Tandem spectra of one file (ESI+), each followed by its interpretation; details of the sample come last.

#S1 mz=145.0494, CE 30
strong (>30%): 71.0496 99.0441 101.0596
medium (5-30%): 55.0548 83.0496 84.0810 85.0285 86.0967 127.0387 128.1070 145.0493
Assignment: Precursor ion composition C6H9O4+; no structure assigned. Retention time: 1.4 min.
Peak formulas, by exact mass: 55.0548 = C4H7+ (loss of C2H2O4); 71.0496 = C4H7O+ (loss of C2H2O3); 83.0496 = C5H7O+ (loss of CH2O3); 85.0285 = C4H5O2+ (loss of C2H4O2); 99.0441 = C5H7O2+ (loss of CH2O2); 101.0596 = C5H9O2+ (loss of CO2); 127.0387 = C6H7O3+ (loss of H2O); 145.0493 = precursor

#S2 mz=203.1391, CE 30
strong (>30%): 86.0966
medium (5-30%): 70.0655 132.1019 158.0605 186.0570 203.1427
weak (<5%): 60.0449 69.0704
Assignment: Ion C9H19N2O3+, likely [M+H]+ of C9H18N2O3; structure open. Likely class: Carboxylic acids and derivatives. Confidence 0.95. Retention time: 1.7 min.
Peak formulas, by exact mass: 60.0449 = C2H6NO+ (loss of C7H13NO2); 69.0704 = C5H9+ (loss of C4H10N2O3); 70.0655 = C4H8N+ (loss of C5H11NO3); 86.0966 = C5H12N+ (loss of C4H7NO3); 132.1019 = C6H14NO2+ (loss of C3H5NO)
Chance of each structure for C9H18N2O3 [M+H]+: Ala-Ile, CCC(C)C(NC(=O)C(C)N)C(=O)O, p=0.23; Ala-Leu, CC(C)CC(NC(=O)C(C)N)C(=O)O, p=0.04; none of these, p=0.73

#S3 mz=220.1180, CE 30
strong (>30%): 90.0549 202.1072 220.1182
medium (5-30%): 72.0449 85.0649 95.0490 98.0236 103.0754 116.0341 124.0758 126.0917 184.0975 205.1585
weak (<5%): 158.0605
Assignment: Neutral formula C9H17NO5 ([M+H]+); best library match pantothenic acid, SMILES CC(C)(CO)C(O)C(=O)NCCC(=O)O. (Organic oxygen compounds > Organooxygen compounds). Retention time: 1.8 min.
Peak formulas, by exact mass: 72.0449 = C3H6NO+ (loss of C6H12O4); 85.0649 = C5H9O+ (loss of C4H9NO4); 90.0549 = C3H8NO2+ (loss of C6H10O3); 95.0490 = C6H7O+ (loss of C3H11NO4); 98.0236 = C4H4NO2+ (loss of C5H14O3); 103.0754 = C5H11O2+ from *C(O)C(C)(C)CO; 116.0341 = C4H6NO3+ from *C(=O)NCCC(=O)O; 124.0758 = C7H10NO+ (loss of C2H8O4); 184.0975 = C9H14NO3+ (loss of 2 H2O); 202.1072 = C9H16NO4+ (loss of H2O); 220.1182 = precursor

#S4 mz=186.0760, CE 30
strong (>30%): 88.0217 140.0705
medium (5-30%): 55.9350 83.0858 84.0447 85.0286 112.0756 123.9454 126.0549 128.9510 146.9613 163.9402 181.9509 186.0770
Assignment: Composition C8H12NO4+; not identified further. Confidence 1.00. Retention time: 1.8 min.
Peak formulas, by exact mass: 83.0858 = C6H11+ (loss of C2HNO4); 84.0447 = C4H6NO+ (loss of C4H6O3); 85.0286 = C4H5O2+ (loss of C4H7NO2); 112.0756 = C6H10NO+ (loss of C2H2O3); 126.0549 = C6H8NO2+ (loss of C2H4O2); 140.0705 = C7H10NO2+ (loss of CH2O2); 186.0770 = precursor

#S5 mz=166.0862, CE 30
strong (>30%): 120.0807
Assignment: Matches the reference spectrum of Phenylalanine. Formula C9H11NO2, ion [M+H]+, structure c1ccc(CC(N)C(=O)O)cc1. Belongs to Organic acids and derivatives / Carboxylic acids and derivatives. Retention time: 1.2 min.
Peak formulas, by exact mass: 120.0807 = C8H10N+ (loss of CH2O2)

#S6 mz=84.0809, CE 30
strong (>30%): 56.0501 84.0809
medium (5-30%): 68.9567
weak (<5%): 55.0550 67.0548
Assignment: Composition C5H10N+; not identified further. Confidence 1.00. Retention time: 1.7 min.
Peak formulas, by exact mass: 55.0550 = C4H7+ (loss of CH3N); 56.0501 = C3H6N+ (loss of C2H4); 67.0548 = C5H7+ (loss of NH3); 84.0809 = precursor
Chance of each structure: Prolinol, OCC1CCCN1 as [M+H-H2O]+, p=0.11; piperidin-3-ol, OC1CCCNC1 as [M+H-H2O]+, p=0.10; Tetrahydropyridine, C1=CNCCC1 as [M+H]+, p=0.05; none of these, p=0.74

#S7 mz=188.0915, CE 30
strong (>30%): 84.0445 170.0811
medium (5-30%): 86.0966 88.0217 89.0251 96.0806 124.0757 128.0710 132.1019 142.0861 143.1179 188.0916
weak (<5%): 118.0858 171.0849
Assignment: Composition C8H14NO4+; not identified further. Likely class: Carboxylic acids and derivatives. Confidence 0.98. Retention time: 1.6 min.
Peak formulas, by exact mass: 84.0445 = C4H6NO+ (loss of C4H8O3); 86.0966 = C5H12N+ (loss of C3H2O4); 96.0806 = C6H10N+ (loss of C2H4O4); 118.0858 = C5H12NO2+ (loss of C3H2O2); 124.0757 = C7H10NO+ (loss of CH2O2 + H2O); 128.0710 = C6H10NO2+ (loss of C2H4O2); 132.1019 = C6H14NO2+ (loss of C2O2); 142.0861 = C7H12NO2+ (loss of CH2O2); 170.0811 = C8H12NO3+ (loss of H2O); 188.0916 = precursor

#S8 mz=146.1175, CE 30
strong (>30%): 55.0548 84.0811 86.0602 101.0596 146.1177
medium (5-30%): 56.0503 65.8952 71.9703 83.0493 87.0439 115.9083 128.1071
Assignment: Composition C7H16NO2+; not identified further. Confidence 1.00. Retention time: 1.6 min.
Peak formulas, by exact mass: 55.0548 = C4H7+ (loss of C3H9NO2); 56.0503 = C3H6N+ (loss of C4H10O2); 83.0493 = C5H7O+ (loss of C2H9NO); 84.0811 = C5H10N+ (loss of C2H6O2); 86.0602 = C4H8NO+ (loss of C3H8O); 87.0439 = C4H7O2+ (loss of C3H9N); 101.0596 = C5H9O2+ (loss of C2H7N); 128.1071 = C7H14NO+ (loss of H2O); 146.1177 = precursor

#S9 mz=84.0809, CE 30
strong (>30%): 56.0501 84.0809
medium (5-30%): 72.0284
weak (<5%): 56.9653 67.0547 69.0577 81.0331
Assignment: Composition C5H10N+; not identified further. Possibly formed in the source. Confidence 1.00. Retention time: 1.1 min.
Peak formulas, by exact mass: 56.0501 = C3H6N+ (loss of C2H4); 67.0547 = C5H7+ (loss of NH3); 84.0809 = precursor

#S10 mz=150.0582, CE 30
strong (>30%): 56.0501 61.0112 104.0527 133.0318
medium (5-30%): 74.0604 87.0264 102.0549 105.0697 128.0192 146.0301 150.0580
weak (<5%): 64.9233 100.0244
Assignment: C5H11NO2S, seen as [M+H]+. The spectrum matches Methionine, CSCCC(N)C(=O)O (MSI level 2). Retention time: 1.1 min.
Peak formulas, by exact mass: 56.0501 = C3H6N+ (loss of C2H6O2S); 61.0112 = C2H5S+ (loss of C3H7NO2); 74.0604 = C3H8NO+ (loss of C2H4OS); 87.0264 = C4H7S+ (loss of CH5NO2); 102.0549 = C4H8NO2+ (loss of CH4S); 104.0527 = C4H10NS+ (loss of CH2O2); 133.0318 = C5H9O2S+ (loss of NH3); 150.0580 = precursor

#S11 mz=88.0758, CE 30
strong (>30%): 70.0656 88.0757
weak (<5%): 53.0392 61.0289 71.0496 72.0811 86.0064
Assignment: Ion C4H10NO+, likely [M+H]+ of C4H9NO; structure open. Confidence 0.94. Retention time: 1.8 min.
Peak formulas, by exact mass: 53.0392 = C4H5+ (loss of H2O + NH3); 70.0656 = C4H8N+ (loss of H2O); 71.0496 = C4H7O+ (loss of NH3); 88.0757 = precursor
Chance of each structure for C4H9NO [M+H]+: 3-iminobutan-2-ol, CC(=N)C(C)O, p=0.13; 4-iminobutan-2-ol, CC(O)CC=N, p=0.08; 4-iminobutan-1-ol, N=CCCCO, p=0.05; none of these, p=0.74

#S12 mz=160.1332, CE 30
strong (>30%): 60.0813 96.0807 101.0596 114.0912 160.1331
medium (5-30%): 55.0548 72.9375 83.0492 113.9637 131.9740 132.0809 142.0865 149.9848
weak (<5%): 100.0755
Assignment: Composition C8H18NO2+; not identified further. Confidence 1.00. Retention time: 1.1 min.
Peak formulas, by exact mass: 55.0548 = C4H7+ (loss of C4H11NO2); 60.0813 = C3H10N+ (loss of C5H8O2); 83.0492 = C5H7O+ (loss of C3H11NO); 96.0807 = C6H10N+ (loss of C2H8O2); 100.0755 = C5H10NO+ (loss of C3H8O); 101.0596 = C5H9O2+ (loss of C3H9N); 114.0912 = C6H12NO+ (loss of C2H6O); 160.1331 = precursor

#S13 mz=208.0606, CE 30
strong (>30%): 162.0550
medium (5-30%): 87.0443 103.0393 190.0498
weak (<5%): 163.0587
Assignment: Composition C10H10NO4+; not identified further. Confidence 0.99. Retention time: 1.7 min.
Peak formulas, by exact mass: 87.0443 = C4H7O2+ (loss of C6H3NO2); 103.0393 = C4H7O3+ (loss of C6H3NO); 162.0550 = C9H8NO2+ (loss of CH2O2); 190.0498 = C10H8NO3+ (loss of H2O)

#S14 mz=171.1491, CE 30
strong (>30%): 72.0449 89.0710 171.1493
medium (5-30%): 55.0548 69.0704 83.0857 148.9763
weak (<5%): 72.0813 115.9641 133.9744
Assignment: Ion C9H19N2O+, likely [M+H]+ of C9H18N2O; structure open. Confidence 0.88. Retention time: 1.5 min.
Peak formulas, by exact mass: 55.0548 = C4H7+ (loss of C5H12N2O); 69.0704 = C5H9+ (loss of C4H10N2O); 72.0449 = C3H6NO+ (loss of C6H13N); 72.0813 = C4H10N+ (loss of C5H9NO); 83.0857 = C6H11+ (loss of C3H8N2O); 89.0710 = C3H9N2O+ (loss of C6H10); 171.1493 = precursor
Chance of each structure for C9H18N2O [M+H]+: 3-Cyclohexyl-1,1-dimethylurea, CN(C)C(=O)NC1CCCCC1, p=0.27; none of these, p=0.73

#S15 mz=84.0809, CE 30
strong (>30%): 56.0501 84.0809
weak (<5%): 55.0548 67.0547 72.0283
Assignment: Composition C5H10N+; not identified further. Possibly formed in the source. Confidence 1.00. Retention time: 1.4 min.
Peak formulas, by exact mass: 55.0548 = C4H7+ (loss of CH3N); 56.0501 = C3H6N+ (loss of C2H4); 67.0547 = C5H7+ (loss of NH3); 84.0809 = precursor

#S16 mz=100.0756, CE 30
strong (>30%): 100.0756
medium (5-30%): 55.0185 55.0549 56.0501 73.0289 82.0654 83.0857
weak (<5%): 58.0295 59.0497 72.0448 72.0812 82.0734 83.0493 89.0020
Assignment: Composition C5H10NO+; not identified further. Confidence 1.00. Retention time: 1.8 min.
Peak formulas, by exact mass: 55.0185 = C3H3O+ (loss of C2H7N); 55.0549 = C4H7+ (loss of CH3NO); 56.0501 = C3H6N+ (loss of C2H4O); 58.0295 = C2H4NO+ (loss of C3H6); 59.0497 = C3H7O+ (loss of C2H3N); 72.0448 = C3H6NO+ (loss of C2H4); 72.0812 = C4H10N+ (loss of CO); 82.0654 = C5H8N+ (loss of H2O); 83.0493 = C5H7O+ (loss of NH3); 100.0756 = precursor
Chance of each structure for C5H11NO2 [M+H-H2O]+: 5-aminopentanoate, NCCCCC(=O)O, p=0.12; none of these, p=0.88

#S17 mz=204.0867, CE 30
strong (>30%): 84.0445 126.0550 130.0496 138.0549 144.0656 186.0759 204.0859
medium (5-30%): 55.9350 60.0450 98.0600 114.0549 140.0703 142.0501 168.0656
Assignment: Composition C8H14NO5+; not identified further. Confidence 1.00. Retention time: 1.1 min.
Peak formulas, by exact mass: 60.0450 = C2H6NO+ (loss of C6H8O4); 84.0445 = C4H6NO+ (loss of C4H8O4); 98.0600 = C5H8NO+ (loss of C3H6O4); 114.0549 = C5H8NO2+ (loss of C3H6O3); 126.0550 = C6H8NO2+ (loss of C2H6O3); 130.0496 = C5H8NO3+ (loss of C3H6O2); 138.0549 = C7H8NO2+ (loss of CH6O3); 140.0703 = C7H10NO2+ (loss of CH2O2 + H2O); 142.0501 = C6H8NO3+ (loss of C2H6O2); 144.0656 = C6H10NO3+ (loss of C2H4O2); 168.0656 = C8H10NO3+ (loss of 2 H2O); 186.0759 = C8H12NO4+ (loss of H2O); 204.0859 = precursor

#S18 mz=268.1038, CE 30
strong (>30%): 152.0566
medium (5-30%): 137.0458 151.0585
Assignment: Ion C10H14N5O4+, likely [M+H]+ of C10H13N5O4; structure open. Confidence 0.95. Retention time: 1.6 min.
Peak formulas, by exact mass: 137.0458 = C5H5N4O+ (loss of C5H9NO3); 152.0566 = C5H6N5O+ (loss of C5H8O3)
Chance of each structure for C10H13N5O4 [M+H]+: 2'-Deoxyguanosine, N=c1nc(O)c2ncn(C3CC(O)C(CO)O3)c2[nH]1, p=0.14; none of these, p=0.86

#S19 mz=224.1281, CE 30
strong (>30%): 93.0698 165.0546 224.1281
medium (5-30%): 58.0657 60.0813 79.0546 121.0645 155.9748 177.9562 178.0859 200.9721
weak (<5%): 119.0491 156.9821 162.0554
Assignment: Composition C12H18NO3+; not identified further. Confidence 1.00. Retention time: 1.6 min.
Peak formulas, by exact mass: 58.0657 = C3H8N+ (loss of C9H10O3); 60.0813 = C3H10N+ (loss of C9H8O3); 79.0546 = C6H7+ (loss of C6H11NO3); 93.0698 = C7H9+ (loss of C5H9NO3); 119.0491 = C8H7O+ (loss of C4H11NO2); 121.0645 = C8H9O+ (loss of C4H9NO2); 162.0554 = C9H8NO2+ (loss of C3H10O); 165.0546 = C9H9O3+ (loss of C3H9N); 178.0859 = C10H12NO2+ (loss of C2H6O); 224.1281 = precursor

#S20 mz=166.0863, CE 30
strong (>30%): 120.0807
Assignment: Putatively Phenylalanine (C9H11NO2, [M+H]+): C(N)(Cc1ccccc1)C(=O)O. (Carboxylic acids and derivatives). Retention time: 1.7 min.
Peak formulas, by exact mass: 120.0807 = C8H10N+ (loss of CH2O2)

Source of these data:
MS platform: Thermo Scientific Q Exactive Plus
